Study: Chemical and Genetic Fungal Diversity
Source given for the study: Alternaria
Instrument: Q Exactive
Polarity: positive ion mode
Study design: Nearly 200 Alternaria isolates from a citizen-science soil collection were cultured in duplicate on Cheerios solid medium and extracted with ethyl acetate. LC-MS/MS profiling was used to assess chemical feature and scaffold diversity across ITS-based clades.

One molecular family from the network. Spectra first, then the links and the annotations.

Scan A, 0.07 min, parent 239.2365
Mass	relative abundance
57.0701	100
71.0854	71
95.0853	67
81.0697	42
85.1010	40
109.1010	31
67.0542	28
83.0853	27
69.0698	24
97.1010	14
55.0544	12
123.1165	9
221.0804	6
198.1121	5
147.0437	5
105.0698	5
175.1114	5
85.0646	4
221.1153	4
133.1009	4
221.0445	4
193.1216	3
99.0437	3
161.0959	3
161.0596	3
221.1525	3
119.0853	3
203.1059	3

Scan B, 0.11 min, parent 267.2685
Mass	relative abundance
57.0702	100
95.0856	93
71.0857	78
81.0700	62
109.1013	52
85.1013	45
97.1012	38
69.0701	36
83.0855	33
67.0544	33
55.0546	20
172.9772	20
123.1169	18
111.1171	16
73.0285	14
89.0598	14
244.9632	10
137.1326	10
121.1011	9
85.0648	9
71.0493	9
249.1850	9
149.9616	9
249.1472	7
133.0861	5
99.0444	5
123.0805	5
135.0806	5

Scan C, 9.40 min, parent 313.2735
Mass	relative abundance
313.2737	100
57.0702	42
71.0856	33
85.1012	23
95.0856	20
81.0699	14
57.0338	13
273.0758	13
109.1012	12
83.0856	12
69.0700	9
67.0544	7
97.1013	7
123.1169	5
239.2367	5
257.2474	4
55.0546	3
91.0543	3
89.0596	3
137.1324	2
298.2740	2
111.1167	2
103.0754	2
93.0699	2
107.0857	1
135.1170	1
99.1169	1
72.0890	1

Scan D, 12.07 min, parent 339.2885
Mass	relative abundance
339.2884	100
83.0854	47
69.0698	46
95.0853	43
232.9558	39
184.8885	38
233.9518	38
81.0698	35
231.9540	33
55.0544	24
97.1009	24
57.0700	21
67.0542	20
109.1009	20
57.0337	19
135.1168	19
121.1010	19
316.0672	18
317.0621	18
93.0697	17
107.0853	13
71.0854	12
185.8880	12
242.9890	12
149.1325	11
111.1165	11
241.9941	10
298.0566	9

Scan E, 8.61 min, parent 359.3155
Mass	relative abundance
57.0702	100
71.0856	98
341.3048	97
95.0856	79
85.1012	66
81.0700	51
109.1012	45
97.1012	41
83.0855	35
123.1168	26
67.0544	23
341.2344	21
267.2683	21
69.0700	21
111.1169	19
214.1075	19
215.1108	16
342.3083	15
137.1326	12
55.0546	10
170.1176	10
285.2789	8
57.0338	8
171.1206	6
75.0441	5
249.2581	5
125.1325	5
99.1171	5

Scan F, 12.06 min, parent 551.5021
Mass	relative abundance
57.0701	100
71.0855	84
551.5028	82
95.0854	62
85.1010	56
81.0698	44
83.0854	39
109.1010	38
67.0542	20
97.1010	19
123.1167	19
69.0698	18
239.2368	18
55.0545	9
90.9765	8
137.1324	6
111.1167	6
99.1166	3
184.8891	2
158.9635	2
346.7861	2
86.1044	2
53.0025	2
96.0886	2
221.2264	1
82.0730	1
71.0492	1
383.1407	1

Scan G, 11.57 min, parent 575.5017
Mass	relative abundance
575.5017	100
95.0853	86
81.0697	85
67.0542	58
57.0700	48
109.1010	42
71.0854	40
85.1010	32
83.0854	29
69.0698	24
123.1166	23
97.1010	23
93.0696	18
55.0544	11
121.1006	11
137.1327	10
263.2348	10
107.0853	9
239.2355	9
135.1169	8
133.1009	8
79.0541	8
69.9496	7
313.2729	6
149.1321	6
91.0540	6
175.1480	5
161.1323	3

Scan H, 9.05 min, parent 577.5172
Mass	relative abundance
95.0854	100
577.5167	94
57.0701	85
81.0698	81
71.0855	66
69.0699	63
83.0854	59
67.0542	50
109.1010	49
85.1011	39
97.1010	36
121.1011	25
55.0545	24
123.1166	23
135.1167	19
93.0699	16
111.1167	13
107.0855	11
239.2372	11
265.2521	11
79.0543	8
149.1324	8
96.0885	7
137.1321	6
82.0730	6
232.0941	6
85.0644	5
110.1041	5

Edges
H vs G: delta m/z 2.0155, +H2
G vs B: delta m/z 308.2332, +C19H32O3
H vs F: delta m/z 26.0151, +C2H2
H vs C: delta m/z 264.2437, +C18H32O
H vs D: delta m/z 238.2288, +C16H30O
F vs A: delta m/z 312.2656, +C19H36O3
F vs E: delta m/z 192.1866, +C14H24

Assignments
G: Main product ions: 95.0853 C7H11+, 81.0697 C6H9+, 67.0542 C5H7+, 57.0700 C4H9+. Ion C37H67O4+, likely [M+H-H2O]+ of C37H68O5; structure open. Class: Glycerolipids.
H: The ion is C37H69O4+. Class: Glycerolipids.
B: The ion is C18H35O+.
F: The ion is C35H67O4+. Class: Glycerolipids.
C: Peaks explained: 95.0856 C7H11+, 85.1012 C6H13+, 71.0856 C5H11+, 57.0702 C4H9+. The ion is C19H37O3+. Class: Glycerolipids.
D: Assigned ions: 95.0853 C7H11+, 83.0854 C6H11+, 69.0698 C5H9+. The ion is C21H39O3+.
A: Fragment formulas: 95.0853 C7H11+, 81.0697 C6H9+, 71.0854 C5H11+, 57.0701 C4H9+. The ion is C16H31O+. Class: Fatty Acyls.
E: Main product ions: 71.0856 C5H11+, 57.0702 C4H9+. Ion C21H43O4+, likely [M+H]+ of C21H42O4; structure open. Class: Glycerolipids.
